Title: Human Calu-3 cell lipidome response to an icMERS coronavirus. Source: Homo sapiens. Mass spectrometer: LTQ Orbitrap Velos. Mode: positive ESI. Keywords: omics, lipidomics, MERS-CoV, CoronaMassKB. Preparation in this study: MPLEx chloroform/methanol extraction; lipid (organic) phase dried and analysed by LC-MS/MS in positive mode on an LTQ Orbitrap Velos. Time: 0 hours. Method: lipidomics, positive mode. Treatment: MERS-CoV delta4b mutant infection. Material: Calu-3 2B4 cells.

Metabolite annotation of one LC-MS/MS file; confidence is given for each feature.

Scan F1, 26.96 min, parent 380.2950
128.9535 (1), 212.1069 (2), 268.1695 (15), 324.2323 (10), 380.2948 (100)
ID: Likely formula C26H37NO ([M+H]+, ion C26H38NO+). (p = 0.92).
Peak formulas, by exact mass: 380.2948 C26H38NO+ precursor; 324.2323 C22H30NO+ (C4H8 lost); 268.1695 C18H22NO+ (C8H16 lost); 212.1069 C14H14NO+ (C12H24 lost)
Structure candidates for C26H37NO [M+H]+, most likely first: 2-phenyl-N-(2,4,6-tritert-butylphenyl)acetamide, CC(C)(C)c1cc(C(C)(C)C)c(NC(=O)Cc2ccccc2)c(C(C)(C)C)c1, p=0.22; Cc1ccc(C(=O)Nc2c(C(C)(C)C)cc(C(C)(C)C)cc2C(C)(C)C)cc1 (in silico), p=0.04; none of these, p=0.74

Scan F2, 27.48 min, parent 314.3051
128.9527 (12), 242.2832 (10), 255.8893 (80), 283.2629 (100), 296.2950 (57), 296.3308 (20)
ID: Ion formula C19H40NO2+; adduct and structure open. (p = 0.99).
Peak formulas, by exact mass: 296.2950 C19H38NO+ (H2O lost); 283.2629 C18H35O2+ (CH5N lost); 242.2832 C16H36N+ (C3H4O2 lost)
Structure candidates for C19H39NO2 [M+H]+, most likely first: N-(2-hydroxyethyl)-N-methylhexadecanamide, CCCCCCCCCCCCCCCC(=O)N(C)CCO, p=0.19; none of these, p=0.81

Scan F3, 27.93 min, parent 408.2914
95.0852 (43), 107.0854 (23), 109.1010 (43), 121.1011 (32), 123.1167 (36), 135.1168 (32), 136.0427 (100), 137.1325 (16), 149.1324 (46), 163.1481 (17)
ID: Likely formula C24H41NO2S ([M+H]+, ion C24H42NO2S+). Likely class: Prenol lipids. (p = 0.95).
Peak formulas, by exact mass: 163.1481 C12H19+; 149.1324 C11H17+; 137.1325 C10H17+; 136.0427 C4H10NO2S+; 135.1168 C10H15+; 123.1167 C9H15+; 121.1011 C9H13+; 109.1010 C8H13+; 107.0854 C8H11+; 95.0852 C7H11+
Structure candidates for C24H41NO2S [M+H]+, most likely first: COC(=O)C(N)CSCC=C(C)CCC=C(C)CCC=C(C)CCC=C(C)C, p=0.33; COC(=O)C(CS)NCC=C(C)CCC=C(C)CCC=C(C)CCC=C(C)C, p=0.05; COC(=O)C(N)CSC(C=C(C)CCC=C(C)C)CC=C(C)CCC=C(C)C, p=0.03; none of these, p=0.59
